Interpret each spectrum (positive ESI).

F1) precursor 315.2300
strong (>30%): 315.2307 [C21H31O2+ precursor]
medium (5-30%): 81.0700 [C6H9+] 93.0699 [C7H9+] 95.0855 [C7H11+] 107.0855 [C8H11+] 119.0855 [C9H11+ loss of C12H20O2] 121.1011 133.1011 [C10H13+ loss of C11H18O2] 135.1167 [C10H15+ loss of C11H16O2] 145.1012 [C11H13+ loss of C10H18O2] 147.1167 [C11H15+ loss of C10H16O2] 159.1168 [C12H15+ loss of C9H16O2] 269.1888 [C19H25O+ loss of C2H6O] 297.2198 [C21H29O+ loss of H2O]
Annotation?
Ion formula C21H31O2+; adduct and structure open. Eluted at 3.7 min.

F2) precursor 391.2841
strong (>30%): 81.0700 [C6H9+] 135.1167 [C10H15+] 337.2521 [C24H33O+ loss of 3 H2O] 355.2632 [C24H35O2+ loss of 2 H2O]
medium (5-30%): 95.0856 [C7H11+] 107.0855 [C8H11+] 147.1168 [C11H15+] 159.1169 [C12H15+] 161.1325 [C12H17+] 245.1534 [C16H21O2+ loss of C8H18O2] 309.2567 [C23H33+ loss of CH6O4] 319.2415 [C24H31+ loss of H8O4] 356.2664 373.2736 [C24H37O3+ loss of H2O]
What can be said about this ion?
Likely formula C24H38O4 ([M+H]+, ion C24H39O4+). Eluted at 3.8 min.
Ranked candidates for C24H38O4 [M+H]+: 0.06 3beta,6beta-Dihydroxychol-4-en-24-oic Acid, CC(CCC(=O)O)C1CCC2C3CC(O)C4=CC(O)CCC4(C)C3CCC12C | 0.06 3beta,7beta-Dihydroxychol-5-en-24-oic Acid, CC(CCC(=O)O)C1CCC2C3C(O)C=C4CC(O)CCC4(C)C3CCC12C | 0.88 other

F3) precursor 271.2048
strong (>30%): 185.1324 [C14H17+ loss of C5H10O] 271.2052 [C19H27O+ precursor]
medium (5-30%): 81.0700 [C6H9+ loss of C13H18O] 95.0855 [C7H11+ loss of C12H16O] 109.1012 [C8H13+ loss of C11H14O] 145.1011 [C11H13+ loss of C8H14O] 186.1357 193.1585 [C13H21O+ loss of C6H6] 196.1203 197.1330 [C15H17+ loss of C4H10O] 210.1205 225.1641 [C17H21+ loss of C2H6O] 252.1824 253.1959 [C19H25+ loss of H2O]
What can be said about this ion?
Ion formula C19H27O+; adduct and structure open. Eluted at 3.8 min.

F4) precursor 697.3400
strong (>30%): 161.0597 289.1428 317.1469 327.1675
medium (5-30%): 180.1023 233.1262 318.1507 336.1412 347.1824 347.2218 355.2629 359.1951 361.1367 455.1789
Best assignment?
No confident match or formula. Eluted at 3.7 min.

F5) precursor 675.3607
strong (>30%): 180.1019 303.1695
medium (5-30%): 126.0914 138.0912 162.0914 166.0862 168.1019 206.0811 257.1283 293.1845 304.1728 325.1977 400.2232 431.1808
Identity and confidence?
No annotation. Eluted at 3.7 min.

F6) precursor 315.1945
strong (>30%): 251.1791 [C19H23+ loss of CH2O2 + H2O] 269.1895 [C19H25O+ loss of CH2O2]
medium (5-30%): 81.0700 [C6H9+] 95.0855 [C7H11+] 107.0855 [C8H11+] 175.1116 [C12H15O+ loss of C8H12O2] 189.1272 [C13H17O+ loss of C7H10O2] 195.1166 [C15H15+ loss of C5H12O3] 209.1324 [C16H17+ loss of C4H10O3] 213.1272 [C15H17O+ loss of C5H10O2] 252.1825 270.1927 297.1842 [C20H25O2+ loss of H2O] 315.1950 [C20H27O3+ precursor]
Identity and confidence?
Ion formula C20H27O3+; adduct and structure open. Eluted at 3.8 min.

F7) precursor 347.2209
strong (>30%): 81.0700 [C6H9+] 85.0649 [C5H9O+] 95.0855 [C7H11+] 107.0855 [C8H11+] 133.1011 [C10H13+] 145.1011 [C11H13+] 147.1167 [C11H15+] 159.1168 [C12H15+ loss of C9H16O4] 269.1895 [C19H25O+ loss of C2H6O3] 283.2049 [C20H27O+ loss of CH2O2 + H2O] 287.2000 [C19H27O2+ loss of C2H4O2] 311.1995 [C21H27O2+ loss of 2 H2O] 329.2106 [C21H29O3+ loss of H2O] 347.2216 [C21H31O4+ precursor]
What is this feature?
Ion formula C21H31O4+; adduct and structure open. Eluted at 3.7 min.

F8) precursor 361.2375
strong (>30%): 269.1896 [C19H25O+ loss of C3H8O3] 361.2374 [C22H33O4+ precursor]
medium (5-30%): 81.0700 [C6H9+] 95.0855 [C7H11+] 107.0855 [C8H11+] 121.1011 133.1012 [C10H13+] 147.1168 [C11H15+] 237.1638 283.1687 [C19H23O2+ loss of C3H10O2] 297.2203 [C21H29O+ loss of CH2O2 + H2O] 298.1914 [C20H26O2+•] 325.2161 [C22H29O2+ loss of 2 H2O] 343.2270 [C22H31O3+ loss of H2O]
What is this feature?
Ion formula C22H33O4+; adduct and structure open. Eluted at 3.7 min.

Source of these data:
Organism or sample type: Rattus norvegicus
Acquired on: Q Exactive
Study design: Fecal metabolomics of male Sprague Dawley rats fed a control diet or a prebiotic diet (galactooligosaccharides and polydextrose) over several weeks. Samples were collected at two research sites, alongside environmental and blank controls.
Material: feces
Data set: ONR RatStudy
